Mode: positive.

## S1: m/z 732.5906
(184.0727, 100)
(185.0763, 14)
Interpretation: Lipid: PC O-33:1 (C41H82NO7P, [M+H]+).
Peak assignments: 184.0727: C5H15NO4P+

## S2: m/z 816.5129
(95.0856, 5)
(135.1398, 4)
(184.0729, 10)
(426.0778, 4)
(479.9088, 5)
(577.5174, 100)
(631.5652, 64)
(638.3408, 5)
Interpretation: Unknown.

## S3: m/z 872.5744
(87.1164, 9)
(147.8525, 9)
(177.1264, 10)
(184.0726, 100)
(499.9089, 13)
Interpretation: Unknown.

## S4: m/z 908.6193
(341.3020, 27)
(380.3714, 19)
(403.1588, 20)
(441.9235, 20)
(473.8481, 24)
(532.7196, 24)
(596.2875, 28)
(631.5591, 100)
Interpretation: Lipid: PI 38:2 (C47H87O13P, [M+NH4]+). Only the total of carbons and double bonds is known.

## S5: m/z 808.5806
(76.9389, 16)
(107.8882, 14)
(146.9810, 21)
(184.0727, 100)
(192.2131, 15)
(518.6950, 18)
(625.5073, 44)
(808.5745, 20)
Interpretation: Composition C44H84NNaO8P+; not identified further. This ion alone may not settle the call.
Peak assignments: 808.5745: C44H84NNaO8P+ (precursor); 146.9810: C2H5NaO4P+

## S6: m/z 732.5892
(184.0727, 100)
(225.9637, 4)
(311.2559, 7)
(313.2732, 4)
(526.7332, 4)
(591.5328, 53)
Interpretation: [M+H]+ of PC O-33:1, C41H82NO7P (rule-based lipid annotation).
Peak assignments: 591.5328: C38H71O4+; 313.2732: C19H37O3+; 311.2559: C19H35O3+; 184.0727: C5H15NO4P+

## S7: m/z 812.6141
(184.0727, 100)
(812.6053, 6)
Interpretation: [M+H]+ of PC 38:3, C46H86NO8P (rule-based lipid annotation).
Peak assignments: 812.6053: C46H87NO8P+ (precursor); 184.0727: C5H15NO4P+

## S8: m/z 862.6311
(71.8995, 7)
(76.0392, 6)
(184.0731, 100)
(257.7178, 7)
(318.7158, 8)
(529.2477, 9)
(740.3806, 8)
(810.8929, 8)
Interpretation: Lipid: PC 42:6 (C50H88NO8P, [M+H]+).
Peak assignments: 184.0731: C5H15NO4P+; 76.0392: C2H6NO2+

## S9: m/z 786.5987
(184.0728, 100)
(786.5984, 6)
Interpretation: Composition C44H85NO8P+; not identified further.
Peak assignments: 786.5984: C44H85NO8P+ (precursor); 184.0728: C5H15NO4P+

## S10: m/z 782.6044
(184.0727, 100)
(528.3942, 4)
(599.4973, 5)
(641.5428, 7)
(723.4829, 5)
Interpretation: Level 4: C45H85NO7P+.
Peak assignments: 184.0727: C5H15NO4P+

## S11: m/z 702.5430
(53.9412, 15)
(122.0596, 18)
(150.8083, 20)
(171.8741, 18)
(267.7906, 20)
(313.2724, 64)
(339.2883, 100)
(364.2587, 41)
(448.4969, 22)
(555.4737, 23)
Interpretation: [M+H]+ of PE O-34:2, C39H76NO7P.
Peak assignments: 555.4737: C37H63O3+; 364.2587: C18H39NO4P+; 339.2883: C21H39O3+; 313.2724: C19H37O3+; 122.0596: C7H8NO+

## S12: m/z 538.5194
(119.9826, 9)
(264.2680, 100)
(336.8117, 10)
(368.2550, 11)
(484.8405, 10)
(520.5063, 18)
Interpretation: C34H68NO3+; most likely C34H67NO3 as [M+H]+. No structure assigned.
Peak assignments: 520.5063: C34H66NO2+ (H2O lost); 264.2680: C18H34N+

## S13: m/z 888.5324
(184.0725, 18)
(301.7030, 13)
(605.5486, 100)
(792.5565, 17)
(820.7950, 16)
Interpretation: No confident match or formula.

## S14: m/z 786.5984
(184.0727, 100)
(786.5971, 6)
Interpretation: Composition C44H85NO8P+; not identified further. Likely class: Glycerophospholipids.
Peak assignments: 786.5971: C44H85NO8P+ (precursor); 184.0727: C5H15NO4P+

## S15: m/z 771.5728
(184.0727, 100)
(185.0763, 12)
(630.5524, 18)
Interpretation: Unassigned.

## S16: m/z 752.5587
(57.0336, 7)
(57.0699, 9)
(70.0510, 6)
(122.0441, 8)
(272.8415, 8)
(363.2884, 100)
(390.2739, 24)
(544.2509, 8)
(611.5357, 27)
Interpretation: C43H79NO7P+; most likely C43H78NO7P as [M+H]+. No structure assigned.
Peak assignments: 611.5357: C41H71O3+; 390.2739: C20H41NO4P+; 363.2884: C23H39O3+; 122.0441: C3H8NO4+; 57.0699: C4H9+; 57.0336: C3H5O+

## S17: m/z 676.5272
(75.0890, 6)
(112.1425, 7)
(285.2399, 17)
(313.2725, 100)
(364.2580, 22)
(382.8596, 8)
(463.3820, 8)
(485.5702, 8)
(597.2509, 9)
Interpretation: No confident match or formula.

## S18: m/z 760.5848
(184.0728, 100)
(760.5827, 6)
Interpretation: C42H83NO8P+; most likely C42H82NO8P as [M+H]+. No structure assigned. Likely class: Glycerophospholipids.
Peak assignments: 760.5827: C42H83NO8P+ (precursor); 184.0728: C5H15NO4P+

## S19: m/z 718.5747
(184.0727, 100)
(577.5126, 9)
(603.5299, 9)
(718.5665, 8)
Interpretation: ether phosphatidylcholine; PC O-32:1; C40H80NO7P; [M+H]+.
Peak assignments: 718.5665: C40H81NO7P+ (precursor); 603.5299: C39H71O4+; 184.0727: C5H15NO4P+

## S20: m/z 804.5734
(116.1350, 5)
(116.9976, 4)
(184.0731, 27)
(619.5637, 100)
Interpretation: [M+H]+ of PS 37:1, C43H82NO10P (rule-based lipid annotation).
Peak assignments: 619.5637: C40H75O4+

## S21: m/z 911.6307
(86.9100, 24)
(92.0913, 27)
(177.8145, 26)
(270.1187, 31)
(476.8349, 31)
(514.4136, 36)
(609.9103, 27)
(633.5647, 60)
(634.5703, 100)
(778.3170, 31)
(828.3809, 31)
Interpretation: Unknown.

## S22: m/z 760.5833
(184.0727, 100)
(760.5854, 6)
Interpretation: C42H83NO8P+; most likely C42H82NO8P as [M+H]+. No structure assigned.
Peak assignments: 760.5854: C42H83NO8P+ (precursor); 184.0727: C5H15NO4P+

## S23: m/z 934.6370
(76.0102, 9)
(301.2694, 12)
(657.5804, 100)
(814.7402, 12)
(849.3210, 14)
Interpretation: [M+NH4]+ of PI 40:3, C49H89O13P (rule-based lipid annotation).
Peak assignments: 657.5804: C43H77O4+

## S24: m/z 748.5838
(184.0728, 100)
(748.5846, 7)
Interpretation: C41H83NO8P+; most likely C41H82NO8P as [M+H]+. No structure assigned. Likely class: Glycerophospholipids.
Peak assignments: 748.5846: C41H83NO8P+ (precursor); 184.0728: C5H15NO4P+

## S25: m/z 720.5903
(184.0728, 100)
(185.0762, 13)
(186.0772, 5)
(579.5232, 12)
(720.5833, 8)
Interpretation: ether phosphatidylcholine; PC O-32:0; C40H82NO7P; [M+H]+.
Peak assignments: 720.5833: C40H83NO7P+ (precursor); 184.0728: C5H15NO4P+

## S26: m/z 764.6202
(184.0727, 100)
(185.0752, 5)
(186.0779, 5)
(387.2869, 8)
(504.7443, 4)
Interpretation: No annotation.

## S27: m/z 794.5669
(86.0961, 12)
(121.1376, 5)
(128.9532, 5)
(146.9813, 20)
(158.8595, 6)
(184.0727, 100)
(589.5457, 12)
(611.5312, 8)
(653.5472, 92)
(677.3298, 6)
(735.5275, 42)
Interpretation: Composition C45H81NO8P+; not identified further. Likely class: Glycerophospholipids.
Peak assignments: 735.5275: C43H76O7P+ (C2H5NO lost); 653.5472: C43H73O4+; 184.0727: C5H15NO4P+; 86.0961: C5H12N+

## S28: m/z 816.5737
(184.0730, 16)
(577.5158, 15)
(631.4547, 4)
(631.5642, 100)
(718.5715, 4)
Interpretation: [M+H]+ of PS 38:2, C44H82NO10P (rule-based lipid annotation).
Peak assignments: 718.5715: C40H81NO7P+ (C4H2O3 lost); 631.5642: C41H75O4+; 577.5158: C37H69O4+

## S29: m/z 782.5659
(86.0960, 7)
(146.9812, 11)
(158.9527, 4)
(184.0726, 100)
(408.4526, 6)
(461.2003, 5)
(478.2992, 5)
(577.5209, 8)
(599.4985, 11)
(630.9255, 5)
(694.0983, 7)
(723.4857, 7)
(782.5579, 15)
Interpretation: Composition C42H82NNaO8P+; not identified further.
Peak assignments: 782.5579: C42H82NNaO8P+ (precursor); 146.9812: C2H5NaO4P+; 86.0960: C5H12N+

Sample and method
Sample origin: Homo sapiens
Acquired on: Thermo Q Exactive Orbitrap
Strain: CWR22res
Genotype: empty vector control
Extract: butanol-methanol 1:1
Material: prostate cancer cells
Run details: chromatography: Reversed phase; Acquity CSH C18 (100 x 2.1mm, 1.7um); condition: CWR22res_EV
Title: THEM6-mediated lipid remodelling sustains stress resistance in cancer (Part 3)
